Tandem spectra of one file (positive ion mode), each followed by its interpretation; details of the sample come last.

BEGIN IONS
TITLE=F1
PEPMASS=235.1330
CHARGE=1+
67.0546 11 C5H7+
79.0545 17 C6H7+
81.0701 9 C6H9+
91.0543 43 C7H7+
93.0700 31 C7H9+
95.0493 9 C6H7O+
100.0758 8
105.0700 23 C8H9+
107.0856 10 C8H11+
111.0442 12 C6H7O2+
117.0699 15 C9H9+
119.0856 22 C9H11+
129.0551 19 C6H9O3+
129.0699 55 C10H9+
131.0856 23 C10H11+
133.0649 19 C9H9O+
133.1012 49 C10H13+
143.0857 20 C11H11+ loss of C3H8O3
145.1012 9 C11H13+ loss of C3H6O3
147.0806 8 C10H11O+ loss of C4H8O2
147.1169 19 C11H15+ loss of C3H4O3
157.1014 100 C12H13+ loss of C2H6O3
171.1170 48 C13H15+ loss of CH2O2 + H2O
175.1119 49 C12H15O+ loss of C2H4O2
189.1275 20 C13H17O+ loss of CH2O2
199.1118 10 C14H15O+ loss of 2 H2O
217.1227 45 C14H17O2+ loss of H2O
235.1325 23 C14H19O3+ (precursor)
END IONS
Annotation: Composition C14H19O3+; not identified further. (p = 1.00). Elutes at 2.6 min.

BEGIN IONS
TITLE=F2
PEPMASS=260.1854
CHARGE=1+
81.0701 9 C6H9+
85.0286 37 C4H5O2+
91.0542 10 C7H7+
93.0698 9 C7H9+
95.0855 9 C7H11+
119.0856 29 C9H11+
121.1013 9 C9H13+
125.0598 15 C7H9O2+
129.0547 13 C6H9O3+
130.0653 9 C9H8N+
137.0598 100 C8H9O2+
137.0961 18 C9H13O+
147.0806 34 C10H11O+
151.0754 17
158.0603 27
161.0962 25 C11H13O+ loss of C2H13NO3
165.0912 40 C10H13O2+ loss of C3H13NO2
177.1269 9 C12H17O+ loss of CH9NO3
179.1073 9 C11H15O2+ loss of C2H11NO2
183.1017 26 C10H15O3+ loss of C3H11NO
186.0551 13
189.0912 38
196.1696 99 C12H22NO+ loss of CH2O2 + H2O
207.1017 45
214.1803 70 C12H24NO2+ loss of CH2O2
225.1123 51
242.1748 12 C13H24NO3+ loss of H2O
260.1856 23 C13H26NO4+ (precursor)
END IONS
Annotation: Composition C13H26NO4+; not identified further. (p = 1.00). Elutes at 2.7 min.

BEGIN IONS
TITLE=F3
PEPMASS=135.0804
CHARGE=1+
55.0184 32 C3H3O+ loss of C6H8
67.0547 2
79.0545 51 C6H7+ loss of C3H4O
80.0578 2
91.0544 13 C7H7+ loss of C2H4O
93.0700 17 C7H9+ loss of C2H2O
95.0492 3 C6H7O+ loss of C3H4
105.0338 2 C7H5O+ loss of C2H6
105.0700 3 C8H9+ loss of CH2O
106.0653 10
107.0493 3 C7H7O+ loss of C2H4
107.0856 22 C8H11+ loss of CO
109.0649 2
115.0544 4
117.0700 15 C9H9+ loss of H2O
135.0805 100 C9H11O+ (precursor)
END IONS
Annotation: Composition C9H11O+; not identified further. (p = 0.99). Elutes at 2.6 min.

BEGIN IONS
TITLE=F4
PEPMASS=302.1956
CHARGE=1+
60.0813 23 C3H10N+
71.0859 20 C5H11+
85.0286 83 C4H5O2+
99.0805 34 C6H11O+
119.0855 3
141.0911 6 C8H13O2+
143.0858 2
144.1020 8 C7H14NO2+
145.0497 5 C6H9O4+
146.0603 3
147.0805 3 C10H11O+
159.1018 10 C8H15O3+
161.0963 7 C11H13O+
162.1125 3
174.0552 2
189.0911 5 C12H13O2+
207.1017 4 C12H15O3+ loss of C3H13NO2
225.1123 2
243.1227 5 C12H19O5+ loss of C3H9N
285.1158 3
302.1958 100 C15H28NO5+ (precursor)
END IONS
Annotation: CAR 8:1;O, C15H27NO5, [M+H]+; acylcarnitine by its class-specific fragments. Elutes at 2.6 min.

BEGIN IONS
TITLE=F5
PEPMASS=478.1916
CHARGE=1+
85.0286 3
101.0234 6 C4H5O3+
107.0856 3
149.0963 21 C10H13O+
153.0546 4
163.1118 3
165.0548 7 C9H9O3+
189.0910 6 C12H13O2+
193.0496 3
203.1067 16 C13H15O2+
203.1430 3
207.1018 55 C12H15O3+
208.1051 3
211.0602 15 C10H11O5+
221.1177 11 C13H17O3+
221.1526 4
223.1331 3
224.1045 3
231.1017 15 C14H15O3+
249.1121 51 C14H17O4+
250.1157 3
267.1225 100 C14H19O5+
268.1261 7
285.1319 21
301.1404 8
302.1438 4 C10H24NO9+
303.1628 3
447.3468 3
END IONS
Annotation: C20H32NO12+; most likely C20H28O12 as [M+NH4]+. No structure assigned. (p = 0.99). Elutes at 2.6 min.

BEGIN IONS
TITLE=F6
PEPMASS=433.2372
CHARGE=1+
60.0813 18 C3H10N+
67.0546 4 C5H7+
69.0702 2
81.0701 7 C6H9+
84.0810 4 C5H10N+
85.0286 100 C4H5O2+
93.0700 2
95.0492 4
109.1012 6 C8H13+
122.0271 9 C3H8NO2S+
123.1169 9 C9H15+
130.0864 25 C6H12NO2+
133.1012 4
144.1021 20 C7H14NO2+
148.0969 4
151.1119 14 C10H15O+
169.1224 12 C10H17O2+
253.1434 34 C14H21O4+
254.1469 2
256.1542 3
298.2005 6 C16H28NO4+
433.2371 73 C20H37N2O6S+ (precursor)
END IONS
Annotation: C20H37N2O6S+; most likely C20H36N2O6S as [M+H]+. No structure assigned. (p = 0.93). Elutes at 2.6 min.
Ranked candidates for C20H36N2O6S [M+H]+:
- CCCCCC=CC(CC(=O)OC(CC(=O)[O-])C[N+](C)(C)C)SCC(N)C(=O)O (in silico), p=14%
- CCCCCC=CC(CC(=O)OC(CCC(=O)[O-])[N+](C)(C)C)SCC(N)C(=O)O (in silico), p=3%
- not listed, p=83%

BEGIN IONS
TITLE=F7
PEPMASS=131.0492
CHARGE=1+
95.0492 3
103.0543 100 C8H7+ loss of CO
104.0576 4
131.0493 45 C9H7O+ (precursor)
END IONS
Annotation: Composition C9H7O+; not identified further. (p = 1.00). Elutes at 2.6 min.
Ranked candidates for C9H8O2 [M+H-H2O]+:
- Cinnamic acid, O=C(O)C=Cc1ccccc1, p=30%
- not listed, p=70%

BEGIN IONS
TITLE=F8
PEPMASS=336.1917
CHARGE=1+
81.0702 2
85.0286 18 C4H5O2+
86.0966 74 C5H12N+
93.0699 2
95.0857 2
120.0809 100 C8H10N+
121.0843 4
125.0235 6 C6H5O3+
130.0653 2
158.0966 3
158.1176 3
176.1071 19 C11H14NO+
177.1108 4
193.0496 3
223.1081 23 C11H15N2O3+
233.1651 43 C14H21N2O+
234.1685 3
261.1598 8 C15H21N2O2+ loss of C2H5NO2
277.0708 2
END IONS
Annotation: C17H26N3O4+; most likely C17H25N3O4 as [M+H]+. No structure assigned. Likely class: Polypeptides. (p = 0.98). Elutes at 2.6 min.
Ranked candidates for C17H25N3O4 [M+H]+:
- Ile-Phe-Gly, CCC(C)C(N)C(=O)NC(Cc1ccccc1)C(=O)NCC(=O)O, p=48%
- not listed, p=52%

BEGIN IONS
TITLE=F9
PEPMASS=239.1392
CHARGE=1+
84.0809 6 C5H10N+
130.0863 5 C6H12NO2+
134.0964 100 C9H12N+
135.0999 4
197.1284 28 C10H17N2O2+ loss of C2H2O
239.1392 11 C12H19N2O3+ (precursor)
END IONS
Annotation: C12H19N2O3+; most likely C12H18N2O3 as [M+H]+. No structure assigned. Likely class: Carboxylic acids and derivatives. (p = 1.00). Elutes at 2.7 min.
Ranked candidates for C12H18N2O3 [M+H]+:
- CC(=O)NC(CCCCn1cccc1)C(=O)O (in silico), p=13%
- CC(=O)c1cccn1CCCCC(N)C(=O)O (in silico), p=6%
- not listed, p=81%

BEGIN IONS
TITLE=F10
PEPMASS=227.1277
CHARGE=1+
67.0546 11 C5H7+
79.0545 8 C6H7+
81.0701 5 C6H9+
91.0543 10 C7H7+
93.0700 7 C7H9+
95.0492 10 C6H7O+
97.0649 10 C6H9O+
99.0441 7 C5H7O2+
101.0234 12 C4H5O3+
107.0492 22 C7H7O+
107.0856 7 C8H11+
109.1012 7 C8H13+
119.0856 6 C9H11+
121.1012 10 C9H13+
125.0598 13 C7H9O2+
129.0699 6 C10H9+ loss of C2H10O4
131.0856 21 C10H11+ loss of C2H8O4
135.1169 9 C10H15+ loss of C2H4O4
145.1013 36 C11H13+ loss of CH6O4
147.0806 5 C10H11O+ loss of C2H8O3
149.0963 24 C10H13O+ loss of C2H6O3
155.0856 11 C12H11+ loss of H8O4
163.1119 34 C11H15O+ loss of CH2O2 + H2O
167.0704 7 C9H11O3+ loss of C3H8O
173.0963 41 C12H13O+ loss of 3 H2O
191.1068 100 C12H15O2+ loss of 2 H2O
209.1173 34 C12H17O3+ loss of H2O
227.1272 5 C12H19O4+ (precursor)
END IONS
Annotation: C12H19O4+; most likely C12H18O4 as [M+H]+. No structure assigned. (p = 0.90). Elutes at 2.6 min.

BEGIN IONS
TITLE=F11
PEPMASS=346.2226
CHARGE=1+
60.0813 23 C3H10N+
69.0702 5 C5H9+
81.0701 5 C6H9+
85.0286 100 C4H5O2+
86.0318 2
93.0699 3
95.0856 5 C7H11+
97.1012 5 C7H13+
99.0806 3
107.0856 2
111.1169 5 C8H15+
121.1012 7 C9H13+
135.1168 4
139.1118 42 C9H15O+
144.1020 7 C7H14NO2+
153.1275 3
157.1226 9 C9H17O2+
167.1069 4 C10H15O2+
185.1173 8 C10H17O3+
203.1278 25 C10H19O4+
241.1437 37 C13H21O4+
242.1472 2
269.1385 4
287.1486 13 C14H23O6+ loss of C3H9N
346.2229 94 C17H32NO6+ (precursor)
END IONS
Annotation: Level 3: CAR 10:1;O2 | C17H31NO6 | [M+H]+. Elutes at 2.6 min.

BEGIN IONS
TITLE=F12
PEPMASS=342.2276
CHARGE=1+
57.0340 4 C3H5O+
60.0812 21 C3H10N+
67.0546 2
69.0702 2
71.0495 11 C4H7O+
79.0544 2 C6H7+
81.0701 11 C6H9+
83.0857 2 C6H11+
85.0285 54 C4H5O2+
93.0699 8 C7H9+
95.0856 25 C7H11+
97.0649 3 C6H9O+
105.0699 4 C8H9+
107.0855 8 C8H11+
109.1012 2 C8H13+
119.0855 6 C9H11+
121.1012 21 C9H13+
123.0804 4 C8H11O+
135.1168 18 C10H15+
137.1326 4 C10H17+
139.1117 9 C9H15O+
144.1020 6 C7H14NO2+
145.1012 18 C11H13+
153.1274 9 C10H17O+
163.1118 24 C11H15O+
181.1223 16 C11H17O2+
283.1533 3 C15H23O5+ loss of C3H9N
342.2277 100 C18H32NO5+ (precursor)
END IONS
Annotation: [M+H]+ of CAR 11:2;O, C18H31NO5 (rule-based lipid annotation). Elutes at 2.7 min.

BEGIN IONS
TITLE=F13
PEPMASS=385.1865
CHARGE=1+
69.0339 3
81.0701 3 C6H9+
107.0856 10 C8H11+
109.0648 3 C7H9O+
109.1012 3 C8H13+
121.1012 6 C9H13+
123.0805 2 C8H11O+
133.1012 100 C10H13+
134.1045 4
135.0805 4 C9H11O+
137.0961 43 C9H13O+
147.1168 2 C11H15+
149.1326 11 C11H17+
163.1481 3 C12H19+
173.1325 8 C13H17+
191.1430 45 C13H19O+
192.1466 3
209.1148 17
209.1530 3 C13H21O2+
END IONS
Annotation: Level 3: related to the [M+H-H2O]+ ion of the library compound, CC(=O)CCC1=C(C)C(OC2OC(CO)C(O)C(O)C2O)C(O)CC1(C)C, with +O -H2 (+13.9793 Da). That gives C19H29O8+. The link is tentative. Elutes at 2.6 min.

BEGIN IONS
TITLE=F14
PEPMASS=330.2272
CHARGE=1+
60.0813 22 C3H10N+
67.0546 6 C5H7+
69.0703 4 C5H9+
72.0811 2
76.0397 3
81.0701 17 C6H9+
85.0286 88 C4H5O2+
91.0543 3
93.0700 6 C7H9+
95.0856 4 C7H11+
105.0700 3
107.0856 8 C8H11+
109.1013 15 C8H13+
123.1169 85 C9H15+
124.1202 3
130.0500 3
133.1012 14 C10H13+
141.1273 4 C9H17O+
144.1020 6 C7H14NO2+
151.1119 17 C10H15O+
169.1225 7 C10H17O2+
172.0968 2
173.1328 3
187.1330 12 C10H19O3+
209.1535 2
253.1433 4 C14H21O4+ loss of C3H11NO
271.1538 4 C14H23O5+ loss of C3H9N
330.2274 100 C17H32NO5+ (precursor)
END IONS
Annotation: Level 3: CAR 10:1;O | C17H31NO5 | [M+H]+. Elutes at 2.6 min.

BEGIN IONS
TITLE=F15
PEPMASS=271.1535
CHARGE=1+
81.0701 13 C6H9+
85.0286 100 C4H5O2+
91.0543 20 C7H7+
93.0699 12 C7H9+
97.0649 12 C6H9O+
105.0700 12 C8H9+
111.0441 18 C6H7O2+
111.0805 17 C7H11O+
121.0648 23 C8H9O+
129.0546 33 C6H9O3+
130.0500 19
131.0856 12 C10H11+
133.0648 23 C9H9O+
133.1012 26 C10H13+
135.0805 17 C9H11O+
147.0764 14
147.1169 26 C11H15+
157.1013 28 C12H13+
158.1176 14
171.1169 26 C13H15+
175.1118 38 C12H15O+ loss of C2H8O4
189.1275 20 C13H17O+ loss of CH6O4
193.1223 76 C12H17O2+ loss of C2H6O3
199.1118 25 C14H15O+ loss of H8O4
213.1122 22 C11H17O4+ loss of C3H6O
217.1226 62 C14H17O2+ loss of 3 H2O
235.1329 56 C14H19O3+ loss of 2 H2O
253.1431 18 C14H21O4+ loss of H2O
END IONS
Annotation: Composition C14H23O5+; not identified further. (p = 0.93). Elutes at 2.5 min.

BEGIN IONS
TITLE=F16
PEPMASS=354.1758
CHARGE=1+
55.0548 7 C4H7+
67.0546 2
69.0339 4 C4H5O+
81.0701 4
83.0857 13 C6H11+
84.0810 4
85.0286 10 C4H5O2+
97.1013 49 C7H13+
107.0856 6 C8H11+
113.0233 2
125.0962 100 C8H13O+
126.0995 4
133.1013 4
141.0182 5 C6H5O4+
143.1068 78 C8H15O2+
144.1105 3
161.1175 16 C8H17O3+
178.1439 2
END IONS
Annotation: C14H28NO9+; most likely C14H24O9 as [M+NH4]+. No structure assigned. (p = 0.99). Elutes at 2.5 min.

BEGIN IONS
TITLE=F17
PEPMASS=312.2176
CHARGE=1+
60.0813 15 C3H10N+
67.0546 3
81.0701 5 C6H9+
85.0286 100 C4H5O2+
107.0856 3
109.1013 9 C8H13+
123.1169 3
133.1012 4 C10H13+
134.0965 12 C9H12N+
136.0757 2
144.1020 3
151.1120 4 C10H15O+
161.1076 2
162.0915 7 C10H12NO+
184.0427 4
197.1286 3
239.1393 8
253.1436 5 C14H21O4+ loss of C3H9N
267.1339 4
312.2164 41 C17H30NO4+ (precursor)
END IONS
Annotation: acylcarnitine; CAR 10:2; C17H29NO4; [M+H]+. Double-bond position and branching are not determined. Elutes at 2.6 min.

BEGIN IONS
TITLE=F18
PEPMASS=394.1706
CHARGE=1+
85.0286 3
93.0700 3
95.0856 36 C7H11+
100.0758 2
109.1013 10 C8H13+
113.0234 2
113.0597 2
119.0856 6 C9H11+
137.0962 32 C9H13O+
147.0806 3
155.1068 44 C9H15O2+
163.0755 4
164.0789 4
165.0912 100 C10H13O2+
166.0948 3
181.0860 2
183.1017 51 C10H15O3+
201.1121 53 C10H17O4+
END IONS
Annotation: C16H28NO10+; most likely C16H24O10 as [M+NH4]+. No structure assigned. (p = 0.96). Elutes at 2.5 min.

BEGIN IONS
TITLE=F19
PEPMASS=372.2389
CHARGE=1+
55.0548 2 C4H7+
60.0813 19 C3H10N+
67.0546 13 C5H7+
69.0703 2 C5H9+
71.0495 6 C4H7O+
79.0545 6 C6H7+
81.0701 32 C6H9+
83.0857 3 C6H11+
85.0285 29 C4H5O2+
91.0543 6 C7H7+
95.0855 3 C7H11+
99.0441 3 C5H7O2+
105.0699 9 C8H9+
107.0855 10 C8H11+
109.1012 7 C8H13+
121.1012 7 C9H13+
123.1168 16 C9H15+
125.0961 5 C8H13O+
129.0546 3 C6H9O3+
133.1012 30 C10H13+
144.1020 7 C7H14NO2+
147.1169 3 C11H15+
151.1119 11 C10H15O+
169.1224 6 C10H17O2+
213.0758 9 C10H13O5+
239.0915 5
295.1534 6 C16H23O5+ loss of C3H11NO
372.2383 100 C19H34NO6+ (precursor)
END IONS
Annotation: acylcarnitine; CAR 12:2;O2; C19H33NO6; [M+H]+. Elutes at 2.7 min.

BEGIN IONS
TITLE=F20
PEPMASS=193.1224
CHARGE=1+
67.0546 8 C5H7+
79.0545 13 C6H7+
81.0701 12 C6H9+
91.0543 26 C7H7+
93.0700 24 C7H9+
95.0492 9 C6H7O+ loss of C6H10O
95.0856 6 C7H11+ loss of C5H6O2
97.0649 11 C6H9O+ loss of C6H8O
99.0442 6 C5H7O2+ loss of C7H10
105.0700 36 C8H9+ loss of C4H8O2
107.0856 14 C8H11+ loss of C4H6O2
109.0649 37 C7H9O+ loss of C5H8O
117.0699 22 C9H9+ loss of C3H8O2
119.0856 24 C9H11+ loss of C3H6O2
129.0700 11 C10H9+ loss of C2H8O2
131.0856 17 C10H11+ loss of C2H6O2
133.0650 15 C9H9O+ loss of C3H8O
133.1013 100 C10H13+ loss of C2H4O2
135.0805 55 C9H11O+ loss of C3H6O
135.1167 6 C10H15+ loss of C2H2O2
146.0602 6
147.1169 30 C11H15+ loss of CH2O2
151.0391 9
151.1120 29 C10H15O+ loss of C2H2O
157.1014 25 C12H13+ loss of 2 H2O
175.1120 38 C12H15O+ loss of H2O
175.1482 12
193.1223 34 C12H17O2+ (precursor)
END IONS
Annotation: Composition C12H17O2+; not identified further. May be an in-source fragment. (p = 1.00) Possibly an in-source product of F15. Elutes at 2.6 min.

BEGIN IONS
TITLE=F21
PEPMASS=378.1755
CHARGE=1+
69.0702 3
81.0700 4 C6H9+
85.0285 5 C4H5O2+
93.0699 5 C7H9+
95.0856 4 C7H11+
107.0855 7 C8H11+
111.0804 4 C7H11O+
121.1013 6 C9H13+
122.0270 2
139.1118 13 C9H15O+
149.0961 2
167.1068 100 C10H15O2+
168.1101 5
185.1173 22 C10H17O3+
203.0680 2
END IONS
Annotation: C16H28NO9+; most likely C16H24O9 as [M+NH4]+. No structure assigned. (p = 0.96). Elutes at 2.7 min.

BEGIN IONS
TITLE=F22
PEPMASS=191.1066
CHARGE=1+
67.0546 14 C5H7+
69.0339 13 C4H5O+
79.0545 21 C6H7+
81.0701 23 C6H9+
83.0493 10 C5H7O+
91.0543 21 C7H7+
93.0700 15 C7H9+ loss of C5H6O2
95.0492 15 C6H7O+ loss of C6H8O
97.0648 13 C6H9O+ loss of C6H6O
105.0699 14 C8H9+ loss of C4H6O2
107.0492 49 C7H7O+ loss of C5H8O
107.0856 44 C8H11+ loss of C4H4O2
117.0699 15 C9H9+ loss of C3H6O2
121.1012 17 C9H13+ loss of C3H2O2
130.0652 10
131.0856 44 C10H11+ loss of C2H4O2
133.1012 75 C10H13+ loss of C2H2O2
135.0805 11 C9H11O+ loss of C3H4O
137.0962 14 C9H13O+ loss of C3H2O
145.1013 53 C11H13+ loss of CH2O2
147.0805 11 C10H11O+ loss of C2H4O
149.0963 15 C10H13O+ loss of C2H2O
149.1326 12
155.0857 20 C12H11+ loss of 2 H2O
163.1119 34 C11H15O+ loss of CO
173.0963 54 C12H13O+ loss of H2O
173.1325 19
191.1067 100 C12H15O2+ (precursor)
END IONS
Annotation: Composition C12H15O2+; not identified further. (p = 1.00). Elutes at 2.6 min.

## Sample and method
Source: Homo sapiens
MS platform: Q Exactive
Preparation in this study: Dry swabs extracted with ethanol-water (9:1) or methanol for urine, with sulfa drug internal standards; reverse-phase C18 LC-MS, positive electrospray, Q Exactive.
Run details: clinical group: healthy; extract: methanol; method: C18 positive ESI, Q Exactive; material: urine
Study: Amerindians UrbanizationGradient
